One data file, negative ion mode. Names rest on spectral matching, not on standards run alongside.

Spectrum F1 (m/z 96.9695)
78.958 100% O3P- / 79.957 7% / 96.969 11% precursor
Annotation: The ion is H2O4P-. May be an in-source fragment. Retention 1.8 min. Energy setting: 35.

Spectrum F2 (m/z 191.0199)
85.029 22% C4H5O2- / 87.008 44% C3H3O3- / 102.948 17% / 111.008 100% C5H3O3- / 129.018 5% C5H5O4- / 191.018 12% precursor
Annotation: C6H8O7, seen as [M-H]-. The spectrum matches Citric acid, O=C(O)CC(O)(CC(=O)O)C(=O)O (MSI level 2). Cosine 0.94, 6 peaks. Retention 1.8 min. Energy setting: 35.

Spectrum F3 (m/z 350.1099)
87.008 100% C3H3O3- / 98.060 19% C5H8NO- / 125.872 43% / 149.000 7% / 170.045 17% C7H8NO4- / 304.883 22%
Annotation: Likely formula C13H21NO10 ([M-H]-, ion C13H20NO10-). Likely class: Organooxygen compounds. Retention 1.9 min. Energy setting: 35.
Candidates for C13H21NO10 [M-H]-, with the chance of each: N-Acetyl-9-O-acetylneuraminic acid, CC(=O)NC1C(O)CC(O)(C(=O)O)OC1C(O)C(O)COC(C)=O: 30%; 7-O-Acetyl-N-acetylneuraminic acid, CC(=O)NC1C(O)CC(O)(C(=O)O)OC1C(OC(C)=O)C(O)CO: 13%; CC(=O)N(C(C)=O)C1C(O)CC(O)(C(=O)O)OC1C(O)C(O)CO: 3%; CC(=O)NC(C(O)CC(=O)C(=O)O)C(O)C(O)C(O)COC(C)=O: 3%; not listed: 51%

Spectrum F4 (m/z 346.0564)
78.958 100% O3P- / 96.969 33% H2O4P- / 134.046 20% C5H4N5- / 150.979 4% C3H4O5P- / 346.054 44% precursor
Annotation: adenosine 5'-monophosphate, C10H14N5O7P, [M-H]-, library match (level 2). SMILES Nc1ncnc2c1ncn2C1OC(COP(=O)(O)O)C(O)C1O The spectrum does not separate it from 3'-AMP (Nc1ncnc2c1ncn2C1OC(CO)C(OP(=O)(O)O)C1O). Retention 1.9 min. Energy setting: 35.

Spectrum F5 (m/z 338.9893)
78.958 38% O3P- / 96.969 100% H2O4P- / 116.928 12% / 158.924 7% / 176.935 7% / 241.010 14% C6H10O8P- / 338.987 18% precursor
Annotation: Likely formula C6H14O12P2 ([M-H]-, ion C6H13O12P2-). Retention 1.9 min. Energy setting: 35.
Candidates for C6H14O12P2 [M-H]-, with the chance of each: Fosfructose, O=P(O)(O)OCC1OC(O)(COP(=O)(O)O)C(O)C1O: 30%; 1,6-di-O-phosphono-fructose, O=C(COP(=O)(O)O)C(O)C(O)C(O)COP(=O)(O)O: 14%; Fructose 2,6-bisphosphate, O=P(O)(O)OCC1OC(CO)(OP(=O)(O)O)C(O)C1O: 13%; not listed: 43%

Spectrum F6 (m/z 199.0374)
62.964 21% / 78.958 76% O3P- / 80.974 40% H2O3P- / 96.969 100% H2O4P- / 161.842 4% / 163.838 13% / 199.037 67% precursor
Annotation: Likely formula C5H13O6P ([M-H]-, ion C5H12O6P-). Retention 1.9 min. Energy setting: 35.
Candidates for C5H13O6P [M-H]-, with the chance of each: [(2R,3S)-2,3,4-trihydroxypentyl] dihydrogen phosphite, CC(O)C(O)C(O)COP(O)O: 10%; OCC(CO)(CO)COP(O)O: 4%; not listed: 86%

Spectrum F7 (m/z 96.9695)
78.958 100% O3P- / 79.957 7% / 96.969 10% precursor
Annotation: The ion is H2O4P-. May be an in-source fragment. Retention 1.9 min. Energy setting: 35.

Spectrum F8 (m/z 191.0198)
85.029 23% C4H5O2- / 87.008 42% C3H3O3- / 100.933 4% / 102.948 44% / 111.008 100% C5H3O3- / 146.938 9% / 191.019 12% precursor
Annotation: [M-H]- of Citric acid (C6H8O7); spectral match. O=C(O)CC(O)(CC(=O)O)C(=O)O. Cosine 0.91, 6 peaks. Retention 1.9 min. Energy setting: 35.

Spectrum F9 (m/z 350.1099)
87.008 100% C3H3O3- / 98.060 21% C5H8NO- / 125.872 11% / 170.045 17% C7H8NO4- / 304.883 5%
Annotation: Likely formula C13H21NO10 ([M-H]-, ion C13H20NO10-). Retention 1.9 min. Energy setting: 35.
Candidates for C13H21NO10 [M-H]-, with the chance of each: N-Acetyl-9-O-acetylneuraminic acid, CC(=O)NC1C(O)CC(O)(C(=O)O)OC1C(O)C(O)COC(C)=O: 30%; 7-O-Acetyl-N-acetylneuraminic acid, CC(=O)NC1C(O)CC(O)(C(=O)O)OC1C(OC(C)=O)C(O)CO: 13%; CC(=O)N(C(C)=O)C1C(O)CC(O)(C(=O)O)OC1C(O)C(O)CO: 3%; CC(=O)NC(C(O)CC(=O)C(=O)O)C(O)C(O)C(O)COC(C)=O: 3%; not listed: 51%

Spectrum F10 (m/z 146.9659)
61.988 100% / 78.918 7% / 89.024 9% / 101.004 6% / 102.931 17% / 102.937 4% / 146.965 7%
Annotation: No confident match or formula. Retention 1.9 min. Energy setting: 35.

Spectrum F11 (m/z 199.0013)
62.964 19% / 78.958 75% O3P- / 80.974 39% H2O3P- / 96.969 100% H2O4P- / 163.838 5%
Annotation: The ion is C4H8O7P-. Retention 2.0 min. Energy setting: 35.
Candidates for C4H9O7P [M-H]-, with the chance of each: O=C(C(O)C(O)CO)P(=O)(O)O (in silico): 15%; [(2S)-2,3-dihydroxypropoxy]carbonylphosphonic acid, O=C(OCC(O)CO)P(=O)(O)O: 7%; Erythrose 4-phosphate, O=CC(O)C(O)COP(=O)(O)O: 4%; not listed: 74%

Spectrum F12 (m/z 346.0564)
78.958 100% O3P- / 96.969 31% H2O4P- / 134.046 19% C5H4N5- / 150.979 4% C3H4O5P- / 346.054 40% precursor
Annotation: C10H14N5O7P, seen as [M-H]-. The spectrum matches adenosine 5'-monophosphate, Nc1ncnc2c1ncn2C1OC(COP(=O)(O)O)C(O)C1O (MSI level 2). Could also be 3'-AMP (Nc1ncnc2c1ncn2C1OC(CO)C(OP(=O)(O)O)C1O). Retention 2.0 min. Energy setting: 35.

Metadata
Organism or sample type: Homo sapiens
Mass spectrometer: Thermo Fusion Tribrid Orbitrap
Preparation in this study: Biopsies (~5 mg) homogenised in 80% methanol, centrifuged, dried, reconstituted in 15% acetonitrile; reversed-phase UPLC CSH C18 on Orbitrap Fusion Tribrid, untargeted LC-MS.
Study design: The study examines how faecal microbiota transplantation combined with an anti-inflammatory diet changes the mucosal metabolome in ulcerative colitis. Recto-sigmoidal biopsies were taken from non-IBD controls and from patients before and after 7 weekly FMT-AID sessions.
Material: colon biopsy
Clinical group: non-IBD control
Treatment: none (non-IBD control)
This injection: chromatography: Reversed phase; ACQUITY UPLC CSH C18 (100 x 1 mm, 1.7 um)
Dataset: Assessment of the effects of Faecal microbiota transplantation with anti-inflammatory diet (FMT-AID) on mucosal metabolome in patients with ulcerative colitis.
